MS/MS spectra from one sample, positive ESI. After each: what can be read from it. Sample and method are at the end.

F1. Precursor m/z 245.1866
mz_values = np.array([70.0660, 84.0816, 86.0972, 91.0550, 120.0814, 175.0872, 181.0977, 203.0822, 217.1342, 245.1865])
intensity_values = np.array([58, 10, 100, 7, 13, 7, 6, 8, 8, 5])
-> Likely formula C12H24N2O3 ([M+H]+, ion C12H25N2O3+). Estimated probability 0.96. Retention time: 284 s.
Assigned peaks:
245.1865 C12H25N2O3+ precursor
120.0814 C8H10N+
91.0550 C7H7+
86.0972 C5H12N+
84.0816 C5H10N+
70.0660 C4H8N+
Possible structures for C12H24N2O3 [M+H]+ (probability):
Isoleucylisoleucine, CCC(C)C(N)C(=O)NC(C(=O)O)C(C)CC 0.08
H-Leu-Ile-OH, CCC(C)C(NC(=O)C(N)CC(C)C)C(=O)O 0.06
Leucylleucine, CC(C)CC(N)C(=O)NC(CC(C)C)C(=O)O 0.05
H-Ile-Leu-OH, CCC(C)C(N)C(=O)NC(CC(C)C)C(=O)O 0.04
not listed 0.77

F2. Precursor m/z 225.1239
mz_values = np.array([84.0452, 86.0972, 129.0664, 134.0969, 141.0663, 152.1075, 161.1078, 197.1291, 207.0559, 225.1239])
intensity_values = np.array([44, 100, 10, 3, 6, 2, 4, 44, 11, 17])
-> The ion is C11H17N2O3+. Estimated probability 1.00. Retention time: 285 s.
Assigned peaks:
225.1239 C11H17N2O3+ precursor
197.1291 C10H17N2O2+
161.1078 C10H13N2+
141.0663 C6H9N2O2+
129.0664 C5H9N2O2+
86.0972 C5H12N+
84.0452 C4H6NO+

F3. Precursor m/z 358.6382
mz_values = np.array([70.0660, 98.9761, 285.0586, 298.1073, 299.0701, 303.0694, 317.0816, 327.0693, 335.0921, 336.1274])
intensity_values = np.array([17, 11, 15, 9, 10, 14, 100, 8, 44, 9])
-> No annotation. Retention time: 287 s.

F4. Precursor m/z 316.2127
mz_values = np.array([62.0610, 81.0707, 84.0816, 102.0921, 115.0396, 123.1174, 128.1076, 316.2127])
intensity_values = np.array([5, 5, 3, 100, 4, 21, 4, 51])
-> Likely formula C16H29NO5 ([M+H]+, ion C16H30NO5+). Class: Fatty Acyls. Estimated probability 0.91. Retention time: 288 s.
Assigned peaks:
316.2127 C16H30NO5+ precursor
123.1174 C9H15+
102.0921 C5H12NO+
81.0707 C6H9+
62.0610 C2H8NO+
Possible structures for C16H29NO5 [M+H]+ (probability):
COC(=O)CCC(=O)OCCN1C(C)(C)CC(O)CC1(C)C 0.11
CC1(C)CC(OC(=O)CCCC(=O)O)CC(C)(C)N1CCO (in silico) 0.03
COC(=O)CCC(=O)OC1CC(C)(C)N(CCO)C(C)(C)C1 (in silico) 0.03
not listed 0.83

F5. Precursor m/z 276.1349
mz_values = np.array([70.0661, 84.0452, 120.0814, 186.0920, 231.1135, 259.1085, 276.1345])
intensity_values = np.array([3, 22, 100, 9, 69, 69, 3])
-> The ion is C14H18N3O3+. Class: Carboxylic acids and derivatives. Estimated probability 1.00. Retention time: 289 s.
Assigned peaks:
276.1345 C14H18N3O3+ precursor
259.1085 C14H15N2O3+
231.1135 C13H15N2O2+
186.0920 C12H12NO+
120.0814 C8H10N+
84.0452 C4H6NO+
Possible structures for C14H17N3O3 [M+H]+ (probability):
Cyclo(S-Phe-S-Gln), NC(=O)CCC1NC(=O)C(Cc2ccccc2)NC1=O 0.30
not listed 0.70

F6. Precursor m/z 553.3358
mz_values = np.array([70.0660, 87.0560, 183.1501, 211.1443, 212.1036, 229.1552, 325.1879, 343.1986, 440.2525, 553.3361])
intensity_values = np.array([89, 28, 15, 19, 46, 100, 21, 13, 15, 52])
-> Likely formula C26H44N6O7 ([M+H]+, ion C26H45N6O7+). Estimated probability 0.98. Retention time: 290 s.
Assigned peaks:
553.3361 C26H45N6O7+ precursor
440.2525 C20H34N5O6+
343.1986 C15H27N4O5+
325.1879 C15H25N4O4+
229.1552 C11H21N2O3+
212.1036 C9H14N3O3+
211.1443 C11H19N2O2+
183.1501 C10H19N2O+
87.0560 C3H7N2O+
70.0660 C4H8N+

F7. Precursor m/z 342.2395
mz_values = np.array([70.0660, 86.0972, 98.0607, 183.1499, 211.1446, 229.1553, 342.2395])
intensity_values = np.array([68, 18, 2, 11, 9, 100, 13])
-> Putatively diprotin A (C17H31N3O4, [M+H]+): CCC(C)C(N)C(=O)N1CCCC1C(=O)NC(C(=O)O)C(C)CC Isomers are not excluded. Class: Carboxylic acids and derivatives. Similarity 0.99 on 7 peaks. Retention time: 291 s.
Assigned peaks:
342.2395 C17H32N3O4+ precursor
229.1553 C11H21N2O3+
211.1446 C11H19N2O2+
183.1499 C10H19N2O+
98.0607 C5H8NO+
86.0972 C5H12N+
70.0660 C4H8N+

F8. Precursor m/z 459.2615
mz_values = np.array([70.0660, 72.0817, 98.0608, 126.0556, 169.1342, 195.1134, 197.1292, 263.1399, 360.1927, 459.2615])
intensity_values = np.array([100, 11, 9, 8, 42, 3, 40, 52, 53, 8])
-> Likely formula C24H34N4O5 ([M+H]+, ion C24H35N4O5+). Class: Polypeptides. Estimated probability 0.99. Retention time: 295 s.
Assigned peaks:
459.2615 C24H35N4O5+ precursor
360.1927 C19H26N3O4+
263.1399 C14H19N2O3+
197.1292 C10H17N2O2+
169.1342 C9H17N2O+
126.0556 C6H8NO2+
98.0608 C5H8NO+
72.0817 C4H10N+
70.0660 C4H8N+
Possible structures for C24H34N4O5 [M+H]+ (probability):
CC(C)C(N)C(=O)N1CCCC1C(=O)N1CCCC1C(=O)NC(Cc1ccccc1)C(=O)O (in silico) 0.22
not listed 0.78

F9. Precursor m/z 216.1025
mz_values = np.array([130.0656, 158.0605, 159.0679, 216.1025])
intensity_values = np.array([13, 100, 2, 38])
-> Likely formula C13H13NO2 ([M+H]+, ion C13H14NO2+). Estimated probability 0.98. Retention time: 295 s.
Assigned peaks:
216.1025 C13H14NO2+ precursor
158.0605 C10H8NO+
130.0656 C9H8N+

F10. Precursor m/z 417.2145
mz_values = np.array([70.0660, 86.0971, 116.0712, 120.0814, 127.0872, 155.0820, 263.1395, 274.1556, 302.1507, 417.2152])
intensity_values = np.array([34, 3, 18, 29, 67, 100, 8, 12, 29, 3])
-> Likely formula C21H28N4O5 ([M+H]+, ion C21H29N4O5+). Class: Polypeptides. Estimated probability 1.00. Retention time: 301 s.
Assigned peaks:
417.2152 C21H29N4O5+ precursor
302.1507 C16H20N3O3+
274.1556 C15H20N3O2+
263.1395 C14H19N2O3+
155.0820 C7H11N2O2+
127.0872 C6H11N2O+
120.0814 C8H10N+
116.0712 C5H10NO2+
70.0660 C4H8N+
Possible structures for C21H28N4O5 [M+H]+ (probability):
NCC(=O)N1CCCC1C(=O)NC(Cc1ccccc1)C(=O)N1CCCC1C(=O)O (in silico) 0.21
not listed 0.79

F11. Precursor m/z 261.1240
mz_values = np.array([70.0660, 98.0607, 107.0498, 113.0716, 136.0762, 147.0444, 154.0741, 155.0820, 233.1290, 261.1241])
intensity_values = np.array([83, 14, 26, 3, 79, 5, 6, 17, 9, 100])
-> Neutral formula C14H16N2O3 ([M+H]+); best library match cyclo(tyrosyl-prolyl), SMILES O=C1C(Cc2ccc(O)cc2)N=C(O)C2CCCN12. Retention time: 304 s.
Assigned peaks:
261.1241 C14H17N2O3+ precursor
233.1290 C13H17N2O2+
155.0820 C7H11N2O2+
147.0444 C9H7O2+
136.0762 C8H10NO+ tyrosine immonium
113.0716 C5H9N2O+
107.0498 C7H7O+ hydroxybenzyl
98.0607 C5H8NO+
70.0660 C4H8N+ pyrrolinium (proline/pyrrolidine immonium)

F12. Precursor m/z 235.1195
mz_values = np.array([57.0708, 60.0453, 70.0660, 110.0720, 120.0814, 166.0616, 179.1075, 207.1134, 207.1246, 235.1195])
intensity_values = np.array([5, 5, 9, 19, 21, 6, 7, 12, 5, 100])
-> The ion is C11H15N4O2+. Class: Carboxylic acids and derivatives. Estimated probability 1.00. Retention time: 304 s.
Assigned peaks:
235.1195 C11H15N4O2+ precursor
207.1246 C10H15N4O+
166.0616 C7H8N3O2+
120.0814 C8H10N+
110.0720 C5H8N3+
70.0660 C4H8N+
60.0453 C2H6NO+
57.0708 C4H9+

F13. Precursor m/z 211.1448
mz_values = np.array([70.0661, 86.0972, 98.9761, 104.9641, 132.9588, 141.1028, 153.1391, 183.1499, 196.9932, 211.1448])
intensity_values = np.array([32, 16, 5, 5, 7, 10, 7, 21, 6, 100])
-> The ion is C11H19N2O2+. Class: Carboxylic acids and derivatives. May be an in-source fragment. Estimated probability 1.00. Retention time: 305 s.
Assigned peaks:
211.1448 C11H19N2O2+ precursor
183.1499 C10H19N2O+
153.1391 C9H17N2+
141.1028 C7H13N2O+
86.0972 C5H12N+
70.0661 C4H8N+

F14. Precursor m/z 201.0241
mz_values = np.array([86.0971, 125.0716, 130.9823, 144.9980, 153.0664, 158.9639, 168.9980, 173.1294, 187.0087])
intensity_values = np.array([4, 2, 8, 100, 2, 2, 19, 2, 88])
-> Unknown. Retention time: 309 s.

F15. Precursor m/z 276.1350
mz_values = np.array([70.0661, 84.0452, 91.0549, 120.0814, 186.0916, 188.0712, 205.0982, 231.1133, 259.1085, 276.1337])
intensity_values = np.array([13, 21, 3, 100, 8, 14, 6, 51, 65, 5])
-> The ion is C14H18N3O3+. Class: Carboxylic acids and derivatives. Estimated probability 1.00. Retention time: 310 s.
Assigned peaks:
276.1337 C14H18N3O3+ precursor
259.1085 C14H15N2O3+
231.1133 C13H15N2O2+
205.0982 C11H13N2O2+
188.0712 C11H10NO2+
186.0916 C12H12NO+
120.0814 C8H10N+
84.0452 C4H6NO+
70.0661 C4H8N+
Possible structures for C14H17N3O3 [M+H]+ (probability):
Cyclo(S-Phe-S-Gln), NC(=O)CCC1NC(=O)C(Cc2ccccc2)NC1=O 0.30
not listed 0.70

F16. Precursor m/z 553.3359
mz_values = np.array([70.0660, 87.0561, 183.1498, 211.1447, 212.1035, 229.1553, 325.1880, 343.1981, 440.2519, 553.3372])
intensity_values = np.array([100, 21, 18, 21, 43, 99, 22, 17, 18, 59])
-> Likely formula C26H44N6O7 ([M+H]+, ion C26H45N6O7+). Estimated probability 0.99. Retention time: 311 s.
Assigned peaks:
553.3372 C26H45N6O7+ precursor
440.2519 C20H34N5O6+
343.1981 C15H27N4O5+
325.1880 C15H25N4O4+
229.1553 C11H21N2O3+
212.1035 C9H14N3O3+
211.1447 C11H19N2O2+
183.1498 C10H19N2O+
87.0561 C3H7N2O+
70.0660 C4H8N+

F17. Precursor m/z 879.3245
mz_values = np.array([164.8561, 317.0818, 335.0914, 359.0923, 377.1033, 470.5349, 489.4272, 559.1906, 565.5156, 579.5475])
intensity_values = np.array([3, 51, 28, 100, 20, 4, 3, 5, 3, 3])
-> Unassigned. Retention time: 312 s.

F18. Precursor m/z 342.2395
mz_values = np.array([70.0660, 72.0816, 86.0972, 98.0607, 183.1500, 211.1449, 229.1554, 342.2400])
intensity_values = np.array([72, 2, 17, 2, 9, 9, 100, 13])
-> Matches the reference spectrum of diprotin A. Formula C17H31N3O4, ion [M+H]+, structure CCC(C)C(NC(=O)C1CCCN1C(=O)C(N)C(C)CC)C(=O)O. No standard was run, so an isomer is possible. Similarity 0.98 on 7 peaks. Retention time: 312 s.
Assigned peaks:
342.2400 C17H32N3O4+ precursor
229.1554 C11H21N2O3+
211.1449 C11H19N2O2+
183.1500 C10H19N2O+
98.0607 C5H8NO+
86.0972 C5H12N+
70.0660 C4H8N+

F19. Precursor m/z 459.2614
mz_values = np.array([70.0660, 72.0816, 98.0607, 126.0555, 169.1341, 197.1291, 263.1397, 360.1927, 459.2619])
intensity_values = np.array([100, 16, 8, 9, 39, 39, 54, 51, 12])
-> Likely formula C24H34N4O5 ([M+H]+, ion C24H35N4O5+). Class: Polypeptides. Estimated probability 0.99. Retention time: 316 s.
Assigned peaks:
459.2619 C24H35N4O5+ precursor
360.1927 C19H26N3O4+
263.1397 C14H19N2O3+
197.1291 C10H17N2O2+
169.1341 C9H17N2O+
126.0555 C6H8NO2+
98.0607 C5H8NO+
72.0816 C4H10N+
70.0660 C4H8N+
Possible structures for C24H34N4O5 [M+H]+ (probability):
CC(C)C(N)C(=O)N1CCCC1C(=O)N1CCCC1C(=O)NC(Cc1ccccc1)C(=O)O (in silico) 0.22
not listed 0.78

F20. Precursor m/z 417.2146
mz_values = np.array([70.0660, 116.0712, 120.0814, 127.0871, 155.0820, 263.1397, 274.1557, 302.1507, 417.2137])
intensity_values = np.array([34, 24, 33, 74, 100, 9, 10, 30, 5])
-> Likely formula C21H28N4O5 ([M+H]+, ion C21H29N4O5+). Estimated probability 1.00. Retention time: 322 s.
Assigned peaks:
417.2137 C21H29N4O5+ precursor
302.1507 C16H20N3O3+
274.1557 C15H20N3O2+
263.1397 C14H19N2O3+
155.0820 C7H11N2O2+
127.0871 C6H11N2O+
120.0814 C8H10N+
116.0712 C5H10NO2+
70.0660 C4H8N+
Possible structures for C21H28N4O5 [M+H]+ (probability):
NCC(=O)N1CCCC1C(=O)NC(Cc1ccccc1)C(=O)N1CCCC1C(=O)O (in silico) 0.21
not listed 0.79

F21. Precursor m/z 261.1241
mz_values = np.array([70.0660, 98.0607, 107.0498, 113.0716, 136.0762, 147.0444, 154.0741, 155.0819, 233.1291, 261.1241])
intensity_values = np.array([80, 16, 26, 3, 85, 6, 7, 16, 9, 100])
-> Neutral formula C14H16N2O3 ([M+H]+); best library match cyclo(tyrosyl-prolyl), SMILES O=C1C(Cc2ccc(O)cc2)N=C(O)C2CCCN12. Class: Organic acids and derivatives / Carboxylic acids and derivatives. Retention time: 325 s.
Assigned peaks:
261.1241 C14H17N2O3+ precursor
233.1291 C13H17N2O2+
155.0819 C7H11N2O2+
147.0444 C9H7O2+
136.0762 C8H10NO+ tyrosine immonium
113.0716 C5H9N2O+
107.0498 C7H7O+ hydroxybenzyl
98.0607 C5H8NO+
70.0660 C4H8N+ pyrrolinium (proline/pyrrolidine immonium)

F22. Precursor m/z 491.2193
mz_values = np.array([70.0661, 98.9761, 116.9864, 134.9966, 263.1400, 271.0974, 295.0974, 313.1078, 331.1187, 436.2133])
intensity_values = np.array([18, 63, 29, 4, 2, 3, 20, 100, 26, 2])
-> No confident match or formula. Retention time: 330 s.

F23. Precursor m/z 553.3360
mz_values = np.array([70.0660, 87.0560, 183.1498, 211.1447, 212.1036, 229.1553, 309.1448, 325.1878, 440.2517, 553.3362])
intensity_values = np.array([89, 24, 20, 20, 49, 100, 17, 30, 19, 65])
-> Likely formula C26H44N6O7 ([M+H]+, ion C26H45N6O7+). Estimated probability 0.99. Retention time: 332 s.
Assigned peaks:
553.3362 C26H45N6O7+ precursor
440.2517 C20H34N5O6+
325.1878 C15H25N4O4+
229.1553 C11H21N2O3+
212.1036 C9H14N3O3+
211.1447 C11H19N2O2+
183.1498 C10H19N2O+
87.0560 C3H7N2O+
70.0660 C4H8N+

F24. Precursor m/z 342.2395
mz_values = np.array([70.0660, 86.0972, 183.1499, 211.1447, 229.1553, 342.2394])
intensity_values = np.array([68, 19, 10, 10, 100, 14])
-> [M+H]+, C17H31N3O4, CCC(C)C(N)C(=O)N1CCCC1C(=O)NC(C(=O)O)C(C)CC, diprotin A [level 2] Stereochemistry is not determined. (Organic acids and derivatives > Carboxylic acids and derivatives). Retention time: 333 s.
Assigned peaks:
342.2394 C17H32N3O4+ precursor
229.1553 C11H21N2O3+
211.1447 C11H19N2O2+
183.1499 C10H19N2O+
86.0972 C5H12N+
70.0660 C4H8N+

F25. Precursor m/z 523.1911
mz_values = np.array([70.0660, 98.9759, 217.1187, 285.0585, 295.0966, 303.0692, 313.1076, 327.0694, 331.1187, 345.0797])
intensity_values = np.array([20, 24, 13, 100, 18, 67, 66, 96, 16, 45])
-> Unknown. Retention time: 333 s.

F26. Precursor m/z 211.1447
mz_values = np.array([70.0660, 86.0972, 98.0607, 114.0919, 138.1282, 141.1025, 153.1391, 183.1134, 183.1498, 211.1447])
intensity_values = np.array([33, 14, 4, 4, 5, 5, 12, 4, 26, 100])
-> The ion is C11H19N2O2+. Class: Carboxylic acids and derivatives. Estimated probability 1.00. May be an in-source fragment of F23. Retention time: 334 s.
Assigned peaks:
211.1447 C11H19N2O2+ precursor
183.1498 C10H19N2O+
183.1134 C9H15N2O2+
153.1391 C9H17N2+
141.1025 C7H13N2O+
138.1282 C9H16N+
114.0919 C6H12NO+
98.0607 C5H8NO+
86.0972 C5H12N+
70.0660 C4H8N+

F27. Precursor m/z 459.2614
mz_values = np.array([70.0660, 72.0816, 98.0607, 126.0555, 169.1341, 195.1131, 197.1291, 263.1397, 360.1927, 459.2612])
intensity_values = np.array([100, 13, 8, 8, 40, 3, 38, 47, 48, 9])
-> Likely formula C24H34N4O5 ([M+H]+, ion C24H35N4O5+). Class: Polypeptides. Estimated probability 0.99. Retention time: 337 s.
Assigned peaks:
459.2612 C24H35N4O5+ precursor
360.1927 C19H26N3O4+
263.1397 C14H19N2O3+
197.1291 C10H17N2O2+
169.1341 C9H17N2O+
126.0555 C6H8NO2+
98.0607 C5H8NO+
72.0816 C4H10N+
70.0660 C4H8N+
Possible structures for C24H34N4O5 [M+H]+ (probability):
CC(C)C(N)C(=O)N1CCCC1C(=O)N1CCCC1C(=O)NC(Cc1ccccc1)C(=O)O (in silico) 0.22
not listed 0.78

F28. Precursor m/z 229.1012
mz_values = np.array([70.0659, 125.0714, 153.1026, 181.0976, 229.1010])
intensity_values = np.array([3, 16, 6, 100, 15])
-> The ion is C10H17N2O2S+. Estimated probability 1.00. Retention time: 340 s.
Assigned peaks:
229.1010 C10H17N2O2S+ precursor
181.0976 C9H13N2O2+
153.1026 C8H13N2O+
125.0714 C6H9N2O+

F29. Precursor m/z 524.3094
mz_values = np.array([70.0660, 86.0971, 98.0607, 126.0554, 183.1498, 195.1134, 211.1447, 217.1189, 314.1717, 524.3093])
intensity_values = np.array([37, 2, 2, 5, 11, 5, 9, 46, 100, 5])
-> Likely formula C25H41N5O7 ([M+H]+, ion C25H42N5O7+). Class: Polypeptides. Estimated probability 0.99. Retention time: 340 s.
Assigned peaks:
524.3093 C25H42N5O7+ precursor
314.1717 C14H24N3O5+
217.1189 C9H17N2O4+
211.1447 C11H19N2O2+
195.1134 C10H15N2O2+
183.1498 C10H19N2O+
126.0554 C6H8NO2+
70.0660 C4H8N+
Possible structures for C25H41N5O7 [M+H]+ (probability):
CCC(C)C(NC(=O)C1CCCN1)C(=O)N1CCCC1C(=O)N1CCCC1C(=O)NC(C(=O)O)C(C)O (in silico) 0.16
CC(C)CC(NC(=O)C1CCCN1)C(=O)N1CCCC1C(=O)N1CCCC1C(=O)NC(C(=O)O)C(C)O (in silico) 0.08
not listed 0.76

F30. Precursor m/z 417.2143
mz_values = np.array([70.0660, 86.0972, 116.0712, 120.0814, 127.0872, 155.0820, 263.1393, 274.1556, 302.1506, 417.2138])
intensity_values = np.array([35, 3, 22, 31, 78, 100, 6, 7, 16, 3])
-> Likely formula C21H28N4O5 ([M+H]+, ion C21H29N4O5+). Class: Polypeptides. Estimated probability 1.00. Retention time: 343 s.
Assigned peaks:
417.2138 C21H29N4O5+ precursor
302.1506 C16H20N3O3+
274.1556 C15H20N3O2+
263.1393 C14H19N2O3+
155.0820 C7H11N2O2+
127.0872 C6H11N2O+
120.0814 C8H10N+
116.0712 C5H10NO2+
70.0660 C4H8N+
Possible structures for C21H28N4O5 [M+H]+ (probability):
NCC(=O)N1CCCC1C(=O)NC(Cc1ccccc1)C(=O)N1CCCC1C(=O)O (in silico) 0.21
not listed 0.79

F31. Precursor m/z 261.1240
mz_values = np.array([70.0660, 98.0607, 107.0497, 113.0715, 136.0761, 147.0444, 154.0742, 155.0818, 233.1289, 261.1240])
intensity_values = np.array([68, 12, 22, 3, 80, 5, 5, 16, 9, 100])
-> [M+H]+ of cyclo(tyrosyl-prolyl) (C14H16N2O3); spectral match. O=C1C(Cc2ccc(O)cc2)N=C(O)C2CCCN12. Compound class: Organic acids and derivatives > Carboxylic acids and derivatives. Retention time: 346 s.
Assigned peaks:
261.1240 C14H17N2O3+ precursor
233.1289 C13H17N2O2+
155.0818 C7H11N2O2+
147.0444 C9H7O2+
136.0761 C8H10NO+ tyrosine immonium
113.0715 C5H9N2O+
107.0497 C7H7O+ hydroxybenzyl
98.0607 C5H8NO+
70.0660 C4H8N+ pyrrolinium (proline/pyrrolidine immonium)

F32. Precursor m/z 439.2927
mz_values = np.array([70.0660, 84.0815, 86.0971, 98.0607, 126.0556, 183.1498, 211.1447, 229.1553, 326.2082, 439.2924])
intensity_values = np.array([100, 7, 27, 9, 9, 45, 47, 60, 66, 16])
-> Likely formula C22H38N4O5 ([M+H]+, ion C22H39N4O5+). Class: Polypeptides. Estimated probability 1.00. Retention time: 347 s.
Assigned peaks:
439.2924 C22H39N4O5+ precursor
326.2082 C16H28N3O4+
229.1553 C11H21N2O3+
211.1447 C11H19N2O2+
183.1498 C10H19N2O+
126.0556 C6H8NO2+
98.0607 C5H8NO+
86.0971 C5H12N+
84.0815 C5H10N+
70.0660 C4H8N+
Possible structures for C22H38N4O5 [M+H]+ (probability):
CC(C)CC(N)C(=O)N1CCCC1C(=O)N1CCCC1C(=O)NC(CC(C)C)C(=O)O 0.04
CCC(C)C(NC(=O)C1CCCN1C(=O)C1CCCN1C(=O)C(N)CC(C)C)C(=O)O (in silico) 0.04
CCC(C)C(N)C(=O)N1CCCC1C(=O)N1CCCC1C(=O)NC(C(=O)O)C(C)CC (in silico) 0.03
CCC(C)C(N)C(=O)N1CCCC1C(=O)N1CCCC1C(=O)NC(CC(C)C)C(=O)O (in silico) 0.03
not listed 0.86

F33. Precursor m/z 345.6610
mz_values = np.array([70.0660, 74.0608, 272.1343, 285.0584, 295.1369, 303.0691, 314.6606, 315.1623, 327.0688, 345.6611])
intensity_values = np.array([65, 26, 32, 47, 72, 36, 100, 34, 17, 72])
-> No annotation. Retention time: 351 s.

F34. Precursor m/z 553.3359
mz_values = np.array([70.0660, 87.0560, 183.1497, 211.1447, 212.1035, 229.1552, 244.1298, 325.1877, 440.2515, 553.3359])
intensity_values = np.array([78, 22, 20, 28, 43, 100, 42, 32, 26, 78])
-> Likely formula C26H44N6O7 ([M+H]+, ion C26H45N6O7+). Estimated probability 0.98. Retention time: 353 s.
Assigned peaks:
553.3359 C26H45N6O7+ precursor
440.2515 C20H34N5O6+
325.1877 C15H25N4O4+
244.1298 C10H18N3O4+
229.1552 C11H21N2O3+
212.1035 C9H14N3O3+
211.1447 C11H19N2O2+
183.1497 C10H19N2O+
87.0560 C3H7N2O+
70.0660 C4H8N+

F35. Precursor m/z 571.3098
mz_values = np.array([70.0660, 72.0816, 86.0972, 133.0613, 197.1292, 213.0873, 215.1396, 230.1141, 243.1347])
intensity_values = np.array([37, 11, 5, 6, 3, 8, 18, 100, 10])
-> Not annotated. Retention time: 354 s.

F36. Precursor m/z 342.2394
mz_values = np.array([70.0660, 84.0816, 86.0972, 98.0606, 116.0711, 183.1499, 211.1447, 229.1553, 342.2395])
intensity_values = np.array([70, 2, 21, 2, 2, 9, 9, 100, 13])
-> Level 2: diprotin A | C17H31N3O4 | [M+H]+ | CCC(C)C(N)C(=O)N1CCCC1C(=O)NC(C(=O)O)C(C)CC A positional isomer or stereoisomer could give the same spectrum. (Carboxylic acids and derivatives). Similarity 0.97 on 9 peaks. Retention time: 355 s.
Assigned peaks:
342.2395 C17H32N3O4+ precursor
229.1553 C11H21N2O3+
211.1447 C11H19N2O2+
183.1499 C10H19N2O+
98.0606 C5H8NO+
86.0972 C5H12N+
70.0660 C4H8N+

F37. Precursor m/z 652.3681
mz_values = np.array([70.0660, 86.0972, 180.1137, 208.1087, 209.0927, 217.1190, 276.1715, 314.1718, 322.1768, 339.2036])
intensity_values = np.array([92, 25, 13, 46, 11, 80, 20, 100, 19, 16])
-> Likely formula C30H49N7O9 ([M+H]+, ion C30H50N7O9+). Class: Polypeptides. Estimated probability 0.96. Retention time: 356 s.
Assigned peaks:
322.1768 C16H24N3O4+
314.1718 C14H24N3O5+
276.1715 C15H22N3O2+
217.1190 C9H17N2O4+
209.0927 C10H13N2O3+
208.1087 C10H14N3O2+
180.1137 C9H14N3O+
86.0972 C5H12N+
70.0660 C4H8N+
Possible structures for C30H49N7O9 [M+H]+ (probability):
CC(C)CC(NC(=O)C1CCCN1C(=O)C(N)CCC(N)=O)C(=O)N1CCCC1C(=O)N1CCCC1C(=O)NC(C(=O)O)C(C)O (in silico) 0.16
not listed 0.84

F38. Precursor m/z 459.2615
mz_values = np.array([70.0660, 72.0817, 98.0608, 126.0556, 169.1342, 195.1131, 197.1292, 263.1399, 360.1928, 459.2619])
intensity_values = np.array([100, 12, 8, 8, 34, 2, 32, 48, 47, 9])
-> Likely formula C24H34N4O5 ([M+H]+, ion C24H35N4O5+). Estimated probability 0.99. Retention time: 358 s.
Assigned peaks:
459.2619 C24H35N4O5+ precursor
360.1928 C19H26N3O4+
263.1399 C14H19N2O3+
197.1292 C10H17N2O2+
169.1342 C9H17N2O+
126.0556 C6H8NO2+
98.0608 C5H8NO+
72.0817 C4H10N+
70.0660 C4H8N+
Possible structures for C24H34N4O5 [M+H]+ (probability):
CC(C)C(N)C(=O)N1CCCC1C(=O)N1CCCC1C(=O)NC(Cc1ccccc1)C(=O)O (in silico) 0.22
not listed 0.78

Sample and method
Source: Bacillus amyloliquefaciens
Instrument: Q Exactive
Preparation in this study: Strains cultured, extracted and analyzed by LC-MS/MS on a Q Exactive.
Sample: strain: GZYCT-4
Study: Tiny Earth JGI strains Batch 1
